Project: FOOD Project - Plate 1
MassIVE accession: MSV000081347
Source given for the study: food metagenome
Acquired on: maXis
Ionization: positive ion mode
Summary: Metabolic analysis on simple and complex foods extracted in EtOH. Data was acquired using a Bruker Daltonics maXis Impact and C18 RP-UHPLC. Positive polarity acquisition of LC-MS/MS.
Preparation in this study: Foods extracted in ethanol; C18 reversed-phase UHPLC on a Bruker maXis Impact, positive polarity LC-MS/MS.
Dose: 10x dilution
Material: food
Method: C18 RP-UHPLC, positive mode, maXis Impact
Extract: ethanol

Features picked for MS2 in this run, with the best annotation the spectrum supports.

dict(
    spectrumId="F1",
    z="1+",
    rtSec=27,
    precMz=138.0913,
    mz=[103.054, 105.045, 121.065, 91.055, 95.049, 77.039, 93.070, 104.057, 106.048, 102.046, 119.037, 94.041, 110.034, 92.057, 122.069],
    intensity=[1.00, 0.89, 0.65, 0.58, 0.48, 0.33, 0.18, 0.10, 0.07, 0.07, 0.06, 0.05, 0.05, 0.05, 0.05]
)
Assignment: Composition C8H12NO+; not identified further.
Assigned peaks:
  m/z 77.039 C6H5+ (loss of C2H7NO)
  m/z 91.055 C7H7+ (loss of CH5NO)
  m/z 93.070 C7H9+ (loss of CH3NO)
  m/z 95.049 C6H7O+ (loss of C2H5N)
  m/z 103.054 C8H7+ (loss of H2O + NH3)
  m/z 121.065 C8H9O+ (loss of NH3)

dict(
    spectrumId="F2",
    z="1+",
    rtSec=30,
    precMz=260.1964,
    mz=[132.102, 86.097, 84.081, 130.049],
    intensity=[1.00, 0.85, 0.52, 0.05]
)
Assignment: Likely formula C12H25N3O3 ([M+H]+, ion C12H26N3O3+). Class: Carboxylic acids and derivatives.
Assigned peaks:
  m/z 84.081 C5H10N+ (loss of C7H16N2O3)
  m/z 86.097 C5H12N+ (loss of C7H14N2O3)
  m/z 130.049 C5H8NO3+ (loss of C7H18N2)
  m/z 132.102 C6H14NO2+ (loss of C6H12N2O)

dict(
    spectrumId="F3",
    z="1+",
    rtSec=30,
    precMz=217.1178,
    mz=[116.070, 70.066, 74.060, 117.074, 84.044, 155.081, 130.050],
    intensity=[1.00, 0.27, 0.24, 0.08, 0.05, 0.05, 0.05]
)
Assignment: Level 3: C9H16N2O4 | [M+H]+ | H-thr-pro-oh or isomer | CC(O)C(N)C(=O)N1CCCC1C(=O)O. (Organic acids and derivatives > Carboxylic acids and derivatives).
Assigned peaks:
  m/z 74.060 C3H8NO+ (loss of C6H9NO3)
  m/z 84.044 C4H6NO+ (loss of C5H11NO3)
  m/z 116.070 C5H10NO2+ (loss of C4H7NO2)
  m/z 130.050 C5H8NO3+ (loss of C4H9NO)
  m/z 155.081 C7H11N2O2+ (loss of C2H6O2)

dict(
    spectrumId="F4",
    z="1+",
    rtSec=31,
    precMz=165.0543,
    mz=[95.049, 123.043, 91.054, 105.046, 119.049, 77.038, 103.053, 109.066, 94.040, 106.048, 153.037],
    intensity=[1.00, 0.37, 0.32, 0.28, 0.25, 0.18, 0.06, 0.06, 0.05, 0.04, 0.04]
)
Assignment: Composition C9H9O3+; not identified further.
Assigned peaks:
  m/z 77.038 C6H5+ (loss of C3H4O3)
  m/z 91.054 C7H7+ (loss of C2H2O3)
  m/z 95.049 C6H7O+ (loss of C3H2O2)
  m/z 119.049 C8H7O+ (loss of CH2O2)
  m/z 123.043 C7H7O2+ (loss of C2H2O)

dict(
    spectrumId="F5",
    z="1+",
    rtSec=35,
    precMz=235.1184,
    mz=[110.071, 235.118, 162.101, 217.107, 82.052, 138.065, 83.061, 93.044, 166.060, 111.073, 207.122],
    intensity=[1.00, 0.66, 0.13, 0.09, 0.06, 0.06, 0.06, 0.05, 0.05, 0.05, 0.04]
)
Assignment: C11H14N4O2, seen as [M+H]+. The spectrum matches Cyclo(his-pro), O=C1NC(Cc2cnc[nH]2)C(=O)N2CCCC12 (MSI level 2). Belongs to Organic acids and derivatives / Carboxylic acids and derivatives.
Assigned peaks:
  m/z 83.061 C4H7N2+ (loss of C7H8N2O2)
  m/z 93.044 C5H5N2+ (loss of C6H10N2O2)
  m/z 110.071 C5H8N3+ (loss of C6H7NO2)
  m/z 138.065 C6H8N3O+ (loss of C5H7NO)
  m/z 166.060 C7H8N3O2+ (loss of C4H7N)
  m/z 235.118 C11H15N4O2+ precursor

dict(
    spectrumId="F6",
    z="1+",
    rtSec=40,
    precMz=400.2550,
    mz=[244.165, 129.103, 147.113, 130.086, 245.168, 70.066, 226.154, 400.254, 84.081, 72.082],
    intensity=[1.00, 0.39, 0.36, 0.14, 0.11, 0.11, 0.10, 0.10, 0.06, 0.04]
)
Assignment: Likely formula C18H33N5O5 ([M+H]+, ion C18H34N5O5+). Class: Polypeptides.
Assigned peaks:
  m/z 84.081 C5H10N+
  m/z 129.103 C6H13N2O+
  m/z 130.086 C6H12NO2+
  m/z 147.113 C6H15N2O2+
  m/z 226.154 C11H20N3O2+ (loss of C7H14N2O3)
  m/z 244.165 C11H22N3O3+ (loss of C7H12N2O2)
  m/z 400.254 C18H34N5O5+ precursor
Candidates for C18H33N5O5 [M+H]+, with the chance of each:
  CC(C)C(NC(=O)CN)C(=O)N1CCCC1C(=O)NC(CCCCN)C(=O)O (in silico) (0.21)
  something else (0.79)

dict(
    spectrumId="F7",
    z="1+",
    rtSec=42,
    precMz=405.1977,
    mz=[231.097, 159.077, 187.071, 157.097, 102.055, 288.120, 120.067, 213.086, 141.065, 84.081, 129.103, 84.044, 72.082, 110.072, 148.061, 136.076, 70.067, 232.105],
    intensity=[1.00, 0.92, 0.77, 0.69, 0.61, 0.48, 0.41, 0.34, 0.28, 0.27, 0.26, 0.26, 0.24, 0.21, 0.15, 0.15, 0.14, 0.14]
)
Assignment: Likely formula C16H28N4O8 ([M+H]+, ion C16H29N4O8+).
Assigned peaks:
  m/z 84.044 C4H6NO+
  m/z 84.081 C5H10N+
  m/z 102.055 C4H8NO2+
  m/z 110.072 C5H8N3+
  m/z 136.076 C8H10NO+
  m/z 141.065 C6H9N2O2+
  m/z 148.061 C5H10NO4+
  m/z 157.097 C7H13N2O2+
  m/z 159.077 C6H11N2O3+
  m/z 187.071 C7H11N2O4+
  m/z 213.086 C9H13N2O4+ (loss of C7H16N2O4)
  m/z 231.097 C9H15N2O5+ (loss of C7H14N2O3)
Candidates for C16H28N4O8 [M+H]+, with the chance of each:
  CC(C)C(N)C(=O)NCC(=O)NC(CCC(=O)O)C(=O)NC(C(=O)O)C(C)O (in silico) (0.19)
  something else (0.81)

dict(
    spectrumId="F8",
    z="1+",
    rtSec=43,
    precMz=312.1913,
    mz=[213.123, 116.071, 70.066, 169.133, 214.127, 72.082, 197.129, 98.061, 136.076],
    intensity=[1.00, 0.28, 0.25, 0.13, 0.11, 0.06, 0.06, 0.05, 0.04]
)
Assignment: C15H25N3O4, seen as [M+H]+. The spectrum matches Val-pro-pro, O=C(O)C1CCCN1C(=O)C1CCCN1C(=O)C(N)C(C)C (MSI level 2). Belongs to Organic Polymers / Polypeptides.
Assigned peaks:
  m/z 116.071 C5H10NO2+ from *N1CCCC1C(=O)O
  m/z 169.133 C9H17N2O+ from *C1CCCN1C(=O)C(N)C(C)C
  m/z 197.129 C10H17N2O2+ from *C(=O)C1CCCN1C(=O)C(N)C(C)C
  m/z 213.123 C10H17N2O3+ from *N1CCCC1C(=O)N1CCCC1C(=O)O
